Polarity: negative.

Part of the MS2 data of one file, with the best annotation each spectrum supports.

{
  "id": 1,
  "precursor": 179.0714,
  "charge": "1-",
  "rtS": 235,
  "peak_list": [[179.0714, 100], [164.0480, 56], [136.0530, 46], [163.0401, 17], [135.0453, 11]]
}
C10H11O3-; most likely C10H12O3 as [M-H]-. No structure assigned.
Annotated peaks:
- 135.0453: C8H7O2-
- 136.0530: C8H8O2-•
- 163.0401: C9H7O3-
- 164.0480: C9H8O3-•
- 179.0714: C10H11O3- precursor

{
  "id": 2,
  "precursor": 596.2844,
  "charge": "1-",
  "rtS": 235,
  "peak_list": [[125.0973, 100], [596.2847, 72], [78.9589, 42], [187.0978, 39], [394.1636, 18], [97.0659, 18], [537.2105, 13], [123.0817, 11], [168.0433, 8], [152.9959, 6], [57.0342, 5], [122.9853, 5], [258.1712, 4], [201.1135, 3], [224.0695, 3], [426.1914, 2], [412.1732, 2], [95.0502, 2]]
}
The ion is C26H47NO12P-. Likely class: Glycerophospholipids.
Annotated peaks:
- 57.0342: C3H5O-
- 78.9589: O3P-
- 97.0659: C6H9O-
- 122.9853: C2H4O4P-
- 123.0817: C8H11O-
- 125.0973: C8H13O-
- 152.9959: C3H6O5P-
- 168.0433: C4H11NO4P-
- 187.0978: C9H15O4-
- 258.1712: C13H24NO4-
- 394.1636: C16H29NO8P-
- 537.2105: C23H38O12P-
- 596.2847: C26H47NO12P- precursor

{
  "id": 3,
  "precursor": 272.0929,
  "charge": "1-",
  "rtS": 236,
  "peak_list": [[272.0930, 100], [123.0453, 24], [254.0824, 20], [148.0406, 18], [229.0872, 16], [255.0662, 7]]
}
C15H14NO4-; most likely C15H15NO4 as [M-H]-. No structure assigned.
Annotated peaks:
- 123.0453: C7H7O2-
- 148.0406: C8H6NO2-
- 229.0872: C14H13O3-
- 254.0824: C15H12NO3-
- 255.0662: C15H11O4-
- 272.0930: C15H14NO4- precursor
Candidates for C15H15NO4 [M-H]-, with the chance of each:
- 0.35 2-hydroxy-4-(3-hydroxy-5-methylphenoxy)-6-methylbenzamide, Cc1cc(O)cc(Oc2cc(C)c(C(N)=O)c(O)c2)c1
- 0.12 2-hydroxy-4-(4-hydroxy-3-methylphenoxy)-6-methylbenzamide, Cc1cc(Oc2cc(C)c(C(N)=O)c(O)c2)ccc1O
- 0.04 CC(=O)c1cccc(O)c1Nc1c(C)cc(O)cc1O
- 0.49 none of these

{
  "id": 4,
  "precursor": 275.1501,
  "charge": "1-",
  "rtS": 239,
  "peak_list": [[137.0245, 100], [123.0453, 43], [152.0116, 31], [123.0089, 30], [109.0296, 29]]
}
The ion is C13H23O6-.
Annotated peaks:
- 109.0296: C6H5O2-
- 123.0453: C7H7O2-
- 137.0245: C7H5O3-

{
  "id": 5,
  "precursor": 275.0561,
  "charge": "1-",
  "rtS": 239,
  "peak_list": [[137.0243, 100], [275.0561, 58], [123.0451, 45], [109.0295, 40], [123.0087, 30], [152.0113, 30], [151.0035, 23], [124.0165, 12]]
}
The ion is C14H11O6-. Likely class: Benzene and substituted derivatives.
Annotated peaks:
- 109.0295: C6H5O2-
- 123.0451: C7H7O2-
- 124.0165: C6H4O3-•
- 137.0243: C7H5O3-
- 152.0113: C7H4O4-•
- 275.0561: C14H11O6- precursor
